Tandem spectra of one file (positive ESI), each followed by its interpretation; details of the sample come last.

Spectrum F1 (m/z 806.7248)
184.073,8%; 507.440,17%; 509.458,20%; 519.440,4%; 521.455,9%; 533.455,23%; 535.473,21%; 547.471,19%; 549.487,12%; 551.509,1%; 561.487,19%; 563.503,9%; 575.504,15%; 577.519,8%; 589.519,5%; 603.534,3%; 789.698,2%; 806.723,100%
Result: triacylglycerol; TG 47:2; C50H92O6; [M+NH4]+. RT = 10.0 min.
Fragment ions: 507.440 C32H59O4+; 509.458 C32H61O4+; 519.440 C33H59O4+; 521.455 C33H61O4+; 533.455 C34H61O4+; 535.473 C34H63O4+; 547.471 C35H63O4+; 549.487 C35H65O4+; 561.487 C36H65O4+; 563.503 C36H67O4+; 575.504 C37H67O4+; 577.519 C37H69O4+; 589.519 C38H69O4+; 603.534 C39H71O4+; 789.698 C50H93O6+ (NH3 lost); 806.723 C50H96NO6+ precursor

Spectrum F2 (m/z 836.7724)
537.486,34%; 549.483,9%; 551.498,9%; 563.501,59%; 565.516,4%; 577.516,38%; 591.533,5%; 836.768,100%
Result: [M+NH4]+ of TG 49:1, C52H98O6 (rule-based lipid annotation). RT = 10.4 min.
Fragment ions: 537.486 C34H65O4+; 563.501 C36H67O4+; 577.516 C37H69O4+; 591.533 C38H71O4+; 836.768 C52H102NO6+ precursor

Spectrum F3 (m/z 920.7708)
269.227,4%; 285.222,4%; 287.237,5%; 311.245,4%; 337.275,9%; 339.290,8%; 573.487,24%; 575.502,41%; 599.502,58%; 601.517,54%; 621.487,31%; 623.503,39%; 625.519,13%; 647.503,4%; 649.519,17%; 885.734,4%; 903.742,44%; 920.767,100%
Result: Level 3: TG 56:8 | C59H98O6 | [M+NH4]+. RT = 10.0 min.
Fragment ions: 269.227 C20H29+; 285.222 C20H29O+; 287.237 C20H31O+; 337.275 C21H37O3+; 339.290 C21H39O3+; 573.487 C37H65O4+; 575.502 C37H67O4+; 599.502 C39H67O4+; 601.517 C39H69O4+; 621.487 C41H65O4+; 623.503 C41H67O4+; 625.519 C41H69O4+; 647.503 C43H67O4+; 649.519 C43H69O4+; 885.734 C59H97O5+ (H2O + NH3 lost); 903.742 C59H99O6+ (NH3 lost); 920.767 C59H102NO6+ precursor

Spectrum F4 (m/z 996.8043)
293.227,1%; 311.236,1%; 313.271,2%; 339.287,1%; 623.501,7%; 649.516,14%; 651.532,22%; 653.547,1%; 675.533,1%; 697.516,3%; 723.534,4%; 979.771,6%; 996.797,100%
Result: [M+NH4]+ of TG 62:12, C65H102O6 (rule-based lipid annotation). RT = 10.1 min.
Fragment ions: 311.236 C22H31O+; 339.287 C21H39O3+; 623.501 C41H67O4+; 649.516 C43H69O4+; 651.532 C43H71O4+; 697.516 C47H69O4+; 723.534 C49H71O4+; 979.771 C65H103O6+ (NH3 lost); 996.797 C65H106NO6+ precursor

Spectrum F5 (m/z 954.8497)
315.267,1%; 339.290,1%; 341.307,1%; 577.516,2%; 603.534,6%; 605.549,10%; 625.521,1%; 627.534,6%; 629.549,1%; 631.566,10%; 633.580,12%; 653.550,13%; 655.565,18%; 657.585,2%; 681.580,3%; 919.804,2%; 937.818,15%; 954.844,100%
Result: triacylglycerol; TG 58:5; C61H108O6; [M+NH4]+. RT = 10.7 min.
Fragment ions: 315.267 C22H35O+; 339.290 C21H39O3+; 341.307 C21H41O3+; 577.516 C37H69O4+; 603.534 C39H71O4+; 605.549 C39H73O4+; 625.521 C41H69O4+; 627.534 C41H71O4+; 629.549 C41H73O4+; 631.566 C41H75O4+; 633.580 C41H77O4+; 653.550 C43H73O4+; 655.565 C43H75O4+; 657.585 C43H77O4+; 681.580 C45H77O4+; 937.818 C61H109O6+ (NH3 lost); 954.844 C61H112NO6+ precursor

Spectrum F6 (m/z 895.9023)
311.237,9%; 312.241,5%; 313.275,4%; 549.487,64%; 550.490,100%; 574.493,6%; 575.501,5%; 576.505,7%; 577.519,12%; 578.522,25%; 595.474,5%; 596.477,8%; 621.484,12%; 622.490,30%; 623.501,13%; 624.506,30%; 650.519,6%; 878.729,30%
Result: No confident match or formula. RT = 10.0 min

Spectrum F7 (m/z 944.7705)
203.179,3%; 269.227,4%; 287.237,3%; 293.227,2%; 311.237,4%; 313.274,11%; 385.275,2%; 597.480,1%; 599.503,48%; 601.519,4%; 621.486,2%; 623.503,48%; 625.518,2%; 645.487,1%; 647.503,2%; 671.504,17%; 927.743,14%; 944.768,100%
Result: triacylglycerol; TG 58:10; C61H98O6; [M+NH4]+. RT = 10.0 min.
Fragment ions: 203.179 C15H23+; 269.227 C20H29+; 287.237 C20H31O+; 293.227 C22H29+; 311.237 C22H31O+; 313.274 C19H37O3+; 385.275 C25H37O3+; 599.503 C39H67O4+; 601.519 C39H69O4+; 623.503 C41H67O4+; 671.504 C45H67O4+; 927.743 C61H99O6+ (NH3 lost); 944.768 C61H102NO6+ precursor

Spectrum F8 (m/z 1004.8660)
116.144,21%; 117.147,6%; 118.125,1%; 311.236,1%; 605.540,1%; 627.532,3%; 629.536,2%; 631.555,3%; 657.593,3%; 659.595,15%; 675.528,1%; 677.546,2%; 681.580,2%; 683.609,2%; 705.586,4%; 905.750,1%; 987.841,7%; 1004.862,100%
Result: Ion formula C65H114NO6+; adduct and structure open. Confidence 0.92. RT = 10.7 min.
Fragment ions: 311.236 C22H31O+; 627.532 C41H71O4+; 631.555 C40H73NO4+•; 657.593 C47H77O+; 659.595 C43H79O4+; 681.580 C45H77O4+; 705.586 C47H77O4+; 987.841 C65H111O6+ (NH3 lost); 1004.862 C65H114NO6+ precursor

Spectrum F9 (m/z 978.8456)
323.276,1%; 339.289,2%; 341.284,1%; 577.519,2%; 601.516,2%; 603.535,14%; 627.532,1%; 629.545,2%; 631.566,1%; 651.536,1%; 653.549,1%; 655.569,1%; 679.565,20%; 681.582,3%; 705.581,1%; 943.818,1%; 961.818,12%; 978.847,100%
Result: [M+NH4]+ of TG 60:7, C63H108O6 (rule-based lipid annotation). RT = 10.5 min.
Fragment ions: 339.289 C21H39O3+; 341.284 C24H37O+; 577.519 C37H69O4+; 601.516 C39H69O4+; 603.535 C39H71O4+; 627.532 C41H71O4+; 631.566 C41H75O4+; 651.536 C43H71O4+; 653.549 C43H73O4+; 679.565 C45H75O4+; 681.582 C45H77O4+; 943.818 C63H107O5+ (H2O + NH3 lost); 961.818 C63H109O6+ (NH3 lost); 978.847 C63H112NO6+ precursor

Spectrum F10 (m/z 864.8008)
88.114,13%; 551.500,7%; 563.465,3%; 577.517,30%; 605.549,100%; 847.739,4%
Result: Ion formula C54H106NO6+; adduct and structure open. Confidence 0.99. RT = 10.0 min.
Fragment ions: 577.517 C37H69O4+; 605.549 C39H73O4+

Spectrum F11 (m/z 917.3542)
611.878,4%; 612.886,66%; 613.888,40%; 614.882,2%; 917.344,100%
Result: Unassigned. RT = 10.4 min

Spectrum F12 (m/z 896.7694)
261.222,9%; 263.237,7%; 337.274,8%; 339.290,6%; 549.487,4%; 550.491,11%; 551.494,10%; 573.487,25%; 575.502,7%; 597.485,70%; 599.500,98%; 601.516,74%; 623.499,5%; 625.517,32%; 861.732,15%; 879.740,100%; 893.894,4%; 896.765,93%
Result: Lipid: TG 54:6 (C57H98O6, [M+NH4]+). Sum composition; the individual chains are not resolved. RT = 10.0 min.
Fragment ions: 261.222 C18H29O+; 263.237 C18H31O+; 337.274 C21H37O3+; 339.290 C21H39O3+; 549.487 C35H65O4+; 573.487 C37H65O4+; 575.502 C37H67O4+; 597.485 C39H65O4+; 599.500 C39H67O4+; 601.516 C39H69O4+; 625.517 C41H69O4+; 861.732 C57H97O5+ (H2O + NH3 lost); 879.740 C57H99O6+ (NH3 lost); 896.765 C57H102NO6+ precursor

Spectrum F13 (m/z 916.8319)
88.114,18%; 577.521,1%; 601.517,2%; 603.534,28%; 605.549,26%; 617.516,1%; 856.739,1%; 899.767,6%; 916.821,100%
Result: Likely formula C58H106O6 ([M+NH4]+, ion C58H110NO6+). Confidence 0.95. RT = 10.1 min.
Fragment ions: 577.521 C37H69O4+; 601.517 C39H69O4+; 603.534 C39H71O4+; 605.549 C39H73O4+; 617.516 C39H69O5+

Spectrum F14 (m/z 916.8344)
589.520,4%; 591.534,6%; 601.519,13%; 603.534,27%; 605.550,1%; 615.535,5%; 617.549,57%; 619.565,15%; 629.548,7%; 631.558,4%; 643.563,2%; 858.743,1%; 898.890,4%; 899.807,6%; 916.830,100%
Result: Lipid: TG 55:3 (C58H106O6, [M+NH4]+). Sum composition; the individual chains are not resolved. RT = 10.7 min.
Fragment ions: 589.520 C38H69O4+; 591.534 C38H71O4+; 601.519 C39H69O4+; 603.534 C39H71O4+; 615.535 C40H71O4+; 617.549 C40H73O4+; 619.565 C40H75O4+; 629.548 C41H73O4+; 899.807 C58H107O6+ (NH3 lost); 916.830 C58H110NO6+ precursor

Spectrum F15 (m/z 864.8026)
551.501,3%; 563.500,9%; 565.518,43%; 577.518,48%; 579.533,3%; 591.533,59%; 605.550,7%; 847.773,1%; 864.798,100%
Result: [M+NH4]+ of TG 51:1, C54H102O6 (rule-based lipid annotation). RT = 10.7 min.
Fragment ions: 551.501 C35H67O4+; 563.500 C36H67O4+; 565.518 C36H69O4+; 577.518 C37H69O4+; 579.533 C37H71O4+; 591.533 C38H71O4+; 605.550 C39H73O4+; 864.798 C54H106NO6+ precursor

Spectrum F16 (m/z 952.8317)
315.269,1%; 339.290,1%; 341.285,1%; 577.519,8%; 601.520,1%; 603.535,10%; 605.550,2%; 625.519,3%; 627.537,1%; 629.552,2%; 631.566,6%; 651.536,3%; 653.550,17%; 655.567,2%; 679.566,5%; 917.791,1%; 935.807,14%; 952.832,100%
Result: triacylglycerol; TG 58:6; C61H106O6; [M+NH4]+. Only the total of carbons and double bonds is known. RT = 10.5 min.
Fragment ions: 315.269 C22H35O+; 339.290 C21H39O3+; 341.285 C24H37O+; 577.519 C37H69O4+; 601.520 C39H69O4+; 603.535 C39H71O4+; 605.550 C39H73O4+; 625.519 C41H69O4+; 629.552 C41H73O4+; 631.566 C41H75O4+; 651.536 C43H71O4+; 653.550 C43H73O4+; 655.567 C43H75O4+; 679.566 C45H75O4+; 917.791 C61H105O5+ (H2O + NH3 lost); 935.807 C61H107O6+ (NH3 lost); 952.832 C61H110NO6+ precursor

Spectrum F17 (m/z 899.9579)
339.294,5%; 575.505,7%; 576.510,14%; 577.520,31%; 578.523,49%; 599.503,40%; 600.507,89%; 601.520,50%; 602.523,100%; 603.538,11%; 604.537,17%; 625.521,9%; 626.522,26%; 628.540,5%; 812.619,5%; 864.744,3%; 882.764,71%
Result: No annotation. RT = 10.6 min

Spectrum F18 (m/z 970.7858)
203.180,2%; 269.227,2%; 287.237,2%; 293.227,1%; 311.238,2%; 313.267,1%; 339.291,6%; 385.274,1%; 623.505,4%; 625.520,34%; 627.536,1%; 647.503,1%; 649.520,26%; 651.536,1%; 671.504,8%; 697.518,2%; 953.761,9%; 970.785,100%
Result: Lipid: TG 60:11 (C63H100O6, [M+NH4]+). Only the total of carbons and double bonds is known. RT = 10.0 min.
Fragment ions: 203.180 C15H23+; 269.227 C20H29+; 287.237 C20H31O+; 311.238 C22H31O+; 339.291 C21H39O3+; 623.505 C41H67O4+; 625.520 C41H69O4+; 649.520 C43H69O4+; 671.504 C45H67O4+; 697.518 C47H69O4+; 953.761 C63H101O6+ (NH3 lost); 970.785 C63H104NO6+ precursor

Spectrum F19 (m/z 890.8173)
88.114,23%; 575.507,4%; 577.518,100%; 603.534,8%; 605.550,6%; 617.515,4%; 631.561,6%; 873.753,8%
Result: Ion formula C56H108NO6+; adduct and structure open. Confidence 1.00. RT = 10.1 min.
Fragment ions: 575.507 C37H67O4+; 577.518 C37H69O4+; 603.534 C39H71O4+; 605.550 C39H73O4+

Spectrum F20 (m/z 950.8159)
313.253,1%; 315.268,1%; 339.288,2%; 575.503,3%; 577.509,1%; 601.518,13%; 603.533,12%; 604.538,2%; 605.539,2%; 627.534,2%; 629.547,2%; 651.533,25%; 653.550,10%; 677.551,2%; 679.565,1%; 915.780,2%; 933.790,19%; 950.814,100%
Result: [M+NH4]+ of TG 58:7, C61H104O6 (rule-based lipid annotation). RT = 10.3 min.
Fragment ions: 313.253 C22H33O+; 315.268 C22H35O+; 339.288 C21H39O3+; 575.503 C37H67O4+; 601.518 C39H69O4+; 603.533 C39H71O4+; 627.534 C41H71O4+; 651.533 C43H71O4+; 653.550 C43H73O4+; 677.551 C45H73O4+; 915.780 C61H103O5+ (H2O + NH3 lost); 933.790 C61H105O6+ (NH3 lost); 950.814 C61H108NO6+ precursor

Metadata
Method: positive mode
Run type: pooled QC
Title: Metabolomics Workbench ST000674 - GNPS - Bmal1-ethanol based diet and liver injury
Keywords: Metabolomics Workbench, ST000674, MS analysis
